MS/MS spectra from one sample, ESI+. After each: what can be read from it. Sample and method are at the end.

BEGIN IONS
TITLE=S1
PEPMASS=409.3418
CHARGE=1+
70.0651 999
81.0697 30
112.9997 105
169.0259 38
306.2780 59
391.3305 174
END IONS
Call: Ion C24H45N2O3+; neutral C24H44N2O3, RDBE 4; structure open. RT = 7.9 min.
Assigned peaks: 391.3305 C24H43N2O2+ loss of H2O; 306.2780 C20H36NO+; 70.0651 C4H8N+

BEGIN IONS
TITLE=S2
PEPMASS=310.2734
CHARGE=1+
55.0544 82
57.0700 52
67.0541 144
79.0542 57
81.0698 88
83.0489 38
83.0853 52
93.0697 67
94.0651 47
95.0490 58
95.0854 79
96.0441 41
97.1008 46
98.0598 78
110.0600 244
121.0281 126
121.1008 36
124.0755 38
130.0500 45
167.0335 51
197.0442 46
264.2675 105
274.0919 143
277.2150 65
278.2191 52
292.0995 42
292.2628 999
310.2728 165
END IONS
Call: Composition C19H36NO2+; not identified further. RT = 8.0 min.
Assigned peaks: 310.2728 C19H36NO2+ (precursor); 292.2628 C19H34NO+ loss of H2O; 264.2675 C18H34N+ loss of CH2O2; 110.0600 C6H8NO+; 98.0598 C5H8NO+; 97.1008 C7H13+; 96.0441 C5H6NO+; 95.0854 C7H11+; 95.0490 C6H7O+; 94.0651 C6H8N+; 93.0697 C7H9+; 83.0853 C6H11+; 81.0698 C6H9+; 79.0542 C6H7+; 67.0541 C5H7+; 57.0700 C4H9+; 55.0544 C4H7+

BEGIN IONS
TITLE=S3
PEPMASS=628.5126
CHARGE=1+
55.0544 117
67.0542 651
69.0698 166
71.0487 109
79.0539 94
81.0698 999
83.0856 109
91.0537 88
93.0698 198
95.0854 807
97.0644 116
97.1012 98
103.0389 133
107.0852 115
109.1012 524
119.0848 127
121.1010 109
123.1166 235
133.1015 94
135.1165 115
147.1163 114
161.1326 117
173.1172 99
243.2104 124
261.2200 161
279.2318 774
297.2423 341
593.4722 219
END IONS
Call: Ion C36H70NO7+, likely [M+NH4]+ of C36H66O7; structure open. RT = 8.1 min.
Assigned peaks: 297.2423 C18H33O3+; 279.2318 C18H31O2+; 261.2200 C18H29O+; 243.2104 C18H27+; 173.1172 C9H17O3+; 161.1326 C12H17+; 147.1163 C11H15+; 135.1165 C10H15+; 133.1015 C10H13+; 123.1166 C9H15+; 121.1010 C9H13+; 119.0848 C9H11+; 109.1012 C8H13+; 107.0852 C8H11+; 103.0389 C4H7O3+; 97.1012 C7H13+; 97.0644 C6H9O+; 95.0854 C7H11+; 93.0698 C7H9+; 91.0537 C7H7+; 83.0856 C6H11+; 81.0698 C6H9+; 79.0539 C6H7+; 71.0487 C4H7O+; 69.0698 C5H9+; 67.0542 C5H7+; 55.0544 C4H7+

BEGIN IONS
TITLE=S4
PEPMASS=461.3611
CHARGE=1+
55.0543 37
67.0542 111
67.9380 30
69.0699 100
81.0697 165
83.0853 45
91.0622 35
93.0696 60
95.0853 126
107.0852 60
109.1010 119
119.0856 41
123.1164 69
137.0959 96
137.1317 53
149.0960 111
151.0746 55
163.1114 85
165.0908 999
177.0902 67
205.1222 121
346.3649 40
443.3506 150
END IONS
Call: Composition C29H49O4+; not identified further. RT = 7.9 min.
Assigned peaks: 443.3506 C29H47O3+ loss of H2O; 205.1222 C13H17O2+; 177.0902 C11H13O2+; 165.0908 C10H13O2+; 163.1114 C11H15O+; 151.0746 C9H11O2+; 149.0960 C10H13O+; 137.1317 C10H17+; 137.0959 C9H13O+; 123.1164 C9H15+; 119.0856 C9H11+; 109.1010 C8H13+; 107.0852 C8H11+; 95.0853 C7H11+; 93.0696 C7H9+; 83.0853 C6H11+; 81.0697 C6H9+; 69.0699 C5H9+; 67.0542 C5H7+

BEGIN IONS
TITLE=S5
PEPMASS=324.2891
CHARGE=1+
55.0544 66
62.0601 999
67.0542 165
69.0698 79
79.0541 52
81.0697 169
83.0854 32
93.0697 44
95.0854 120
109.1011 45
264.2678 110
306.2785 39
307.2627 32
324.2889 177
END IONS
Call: Lipid NAE 18:2 (C20H37NO2, [M+H]+); chains and positions are not fixed. RT = 7.9 min.
Assigned peaks: 324.2889 C20H38NO2+ (precursor); 264.2678 C18H34N+ loss of C2H4O2; 109.1011 C8H13+; 95.0854 C7H11+; 93.0697 C7H9+; 81.0697 C6H9+; 79.0541 C6H7+; 69.0698 C5H9+; 67.0542 C5H7+; 62.0601 C2H8NO+; 55.0544 C4H7+

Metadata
Organism: Mus musculus
Acquired on: Q Exactive
Sample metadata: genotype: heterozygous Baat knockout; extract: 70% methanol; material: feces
Title: BAAT knockout mouse metabolome
